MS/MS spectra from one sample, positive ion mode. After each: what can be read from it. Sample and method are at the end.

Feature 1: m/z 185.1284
70.065 11 C4H8N+
72.081 6 C4H10N+
84.081 7 C5H10N+
97.028 3 C5H5O2+ (C4H12N2 lost)
109.076 3 C6H9N2+ (C3H8O2 lost)
110.084 4
121.076 3 C7H9N2+ (C2H8O2 lost)
123.092 9 C7H11N2+ (C2H6O2 lost)
125.023 7
125.071 3 C6H9N2O+ (C3H8O lost)
126.055 3 C6H8NO2+ (C3H9N lost)
128.071 3 C6H10NO2+ (C3H7N lost)
129.102 3 C6H13N2O+ (C3H4O lost)
137.107 6 C8H13N2+ (CH4O2 lost)
139.086 3 C7H11N2O+ (C2H6O lost)
149.071 9
149.107 9 C9H13N2+ (2 H2O lost)
167.034 3
167.081 8
167.118 36 C9H15N2O+ (H2O lost)
168.102 7 C9H14NO2+ (NH3 lost)
185.128 100 precursor
-> The ion is C9H17N2O2+. Estimated probability 0.97. Retention 22 s.

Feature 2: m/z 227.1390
58.066 9 C3H8N+
60.081 9 C3H10N+
70.065 30 C4H8N+
72.081 16 C4H10N+
84.081 20 C5H10N+
84.960 13
97.028 9 C5H5O2+
100.076 100 C5H10NO+
101.060 15 C5H9O2+
112.076 12 C6H10NO+
114.091 11 C6H12NO+
124.076 9 C7H10NO+
130.086 19 C6H12NO2+ (C5H7NO lost)
142.086 38 C7H12NO2+ (C4H7NO lost)
153.102 10 C8H13N2O+ (C3H6O2 lost)
165.103 8 C9H13N2O+ (C2H6O2 lost)
183.113 15 C9H15N2O2+ (C2H4O lost)
193.098 14 C10H13N2O2+ (CH6O lost)
193.134 9
211.107 25 C10H15N2O3+ (CH4 lost)
211.143 25
212.128 7
-> Ion C11H19N2O3+, likely [M+H]+ of C11H18N2O3; structure open. Estimated probability 0.79. Retention 23 s.

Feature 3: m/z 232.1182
55.055 26 C4H7+
70.065 9 C4H8N+
72.081 34 C4H10N+
83.049 8 C5H7O+
84.081 8 C5H10N+
84.960 15
88.075 12 C4H10NO+
97.065 8 C6H9O+
100.076 60 C5H10NO+
101.060 68 C5H9O2+
101.079 9
112.076 7 C6H10NO+
114.055 25 C5H8NO2+
114.091 8 C6H12NO+
118.087 8 C5H12NO2+
130.087 16 C6H12NO2+
132.066 22 C5H10NO3+
147.033 9
168.102 100 C9H14NO2+ (CH2O2 + H2O lost)
196.097 56 C10H14NO3+ (2 H2O lost)
214.143 35
232.118 87 precursor
-> Ion C10H18NO5+, likely [M+H]+ of C10H17NO5; structure open. Estimated probability 0.91. Retention 24 s.

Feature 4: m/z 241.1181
55.055 8 C4H7+
58.066 4 C3H8N+
72.081 7 C4H10N+
83.049 5 C5H7O+
84.081 8 C5H10N+
98.097 4 C6H12N+
99.092 4 C5H11N2+
100.076 5 C5H10NO+
101.060 18 C5H9O2+
123.055 18 C6H7N2O+
124.039 9 C6H6NO2+
141.066 9 C6H9N2O2+
144.102 7 C7H14NO2+ (C4H3NO2 lost)
162.091 5 C10H12NO+ (CH5NO3 lost)
172.952 4
181.097 6 C9H13N2O2+ (C2H4O2 lost)
196.097 5 C10H14NO3+ (CH3NO lost)
205.098 4 C11H13N2O2+ (2 H2O lost)
206.081 4 C11H12NO3+ (H2O + NH3 lost)
223.108 25 C11H15N2O3+ (H2O lost)
224.092 23 C11H14NO4+ (NH3 lost)
241.118 100 precursor
-> The ion is C11H17N2O4+. Estimated probability 0.99. Retention 25 s.

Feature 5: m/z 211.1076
55.055 14 C4H7+
72.081 6 C4H10N+
83.049 7 C5H7O+
84.081 3 C5H10N+
84.960 4
86.096 4 C5H12N+
101.060 24 C5H9O2+
110.060 5 C6H8NO+
110.071 7
111.055 48 C5H7N2O+
112.039 7 C5H6NO2+ (C5H9NO lost)
152.071 3 C8H10NO2+ (C2H5NO lost)
164.107 5
165.103 4 C9H13N2O+ (CH2O2 lost)
166.086 12 C9H12NO2+ (CH3NO lost)
189.007 4
192.102 3
193.097 11 C10H13N2O2+ (H2O lost)
193.133 7
193.930 5
194.081 3 C10H12NO3+ (NH3 lost)
211.108 100 precursor
-> The ion is C10H15N2O3+. Estimated probability 0.99. Possibly an in-source product of scan 2. Retention 26 s.

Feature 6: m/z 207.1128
55.055 2
72.081 1
80.050 1
82.065 1
84.081 2 C5H10N+
100.076 51 C5H10NO+
101.060 1
107.060 7 C6H7N2+
108.044 12 C6H6NO+ (C5H9NO lost)
112.076 4 C6H10NO+ (C5H5NO lost)
126.055 4 C6H8NO2+ (C5H7N lost)
135.092 1
145.076 1
147.044 1
148.075 1
162.055 1
162.091 1
184.969 1
189.007 2
189.102 4 C11H13N2O+ (H2O lost)
190.086 3 C11H12NO2+ (NH3 lost)
207.113 100 precursor
-> The ion is C11H15N2O2+. Estimated probability 1.00. Retention 26 s.

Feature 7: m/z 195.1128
55.055 12 C4H7+
58.066 8 C3H8N+
72.081 9 C4H10N+
83.049 6 C5H7O+
86.096 4 C5H12N+
95.060 24 C5H7N2+
96.044 26 C5H6NO+ (C5H9NO lost)
101.060 24 C5H9O2+ (C5H6N2 lost)
125.070 4 C6H9N2O+ (C4H6O lost)
135.044 21 C8H7O2+ (C2H8N2 lost)
135.091 5 C8H11N2+ (C2H4O2 lost)
136.048 7
138.066 4
138.091 5 C8H12NO+ (C2H3NO lost)
149.107 6 C9H13N2+ (CH2O2 lost)
150.091 5 C9H12NO+ (CH3NO lost)
172.953 8
177.102 17 C10H13N2O+ (H2O lost)
178.085 10 C10H12NO2+ (NH3 lost)
178.122 8
179.117 4
195.112 100 precursor
-> The ion is C10H15N2O2+. Estimated probability 0.99. Retention 26 s.

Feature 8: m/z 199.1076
70.065 18 C4H8N+
72.081 9 C4H10N+
74.097 12 C4H12N+
100.076 8 C5H10NO+ (C4H5NO2 lost)
109.076 16 C6H9N2+ (C3H6O3 lost)
121.076 30 C7H9N2+ (C2H6O3 lost)
123.055 6 C6H7N2O+ (C3H8O2 lost)
123.091 7 C7H11N2+ (C2H4O3 lost)
124.099 11
129.102 5 C6H13N2O+ (C3H2O2 lost)
133.076 7 C8H9N2+ (CH6O3 lost)
135.092 24 C8H11N2+ (CH2O2 + H2O lost)
137.071 7 C7H9N2O+ (C2H6O2 lost)
137.107 15 C8H13N2+ (CH2O3 lost)
139.086 7 C7H11N2O+ (C2H4O2 lost)
151.123 14
153.102 21 C8H13N2O+ (CH2O2 lost)
163.087 57 C9H11N2O+ (2 H2O lost)
181.097 42 C9H13N2O2+ (H2O lost)
181.133 40
182.117 10
199.108 100 precursor
-> Ion C9H15N2O3+, likely [M+H]+ of C9H14N2O3; structure open. Estimated probability 0.92. Retention 27 s.
Ranked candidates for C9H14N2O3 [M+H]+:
- 2-Methyl-3-(2',3',4'-trihydroxybutyl)pyrazine, Cc1nccnc1CC(O)C(O)CO 25%
- 4-(6-methylpyrazin-2-yl)butane-1,2,3-triol, Cc1cncc(CC(O)C(O)CO)n1 22%
- other 53%

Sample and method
Source: Homo sapiens
MS platform: Q Exactive
Time: 10:00 h
Material: saliva
Extract: 80% methanol
Project: SEED - Saliva Dataset
Tags: saliva, human, SEED
MassIVE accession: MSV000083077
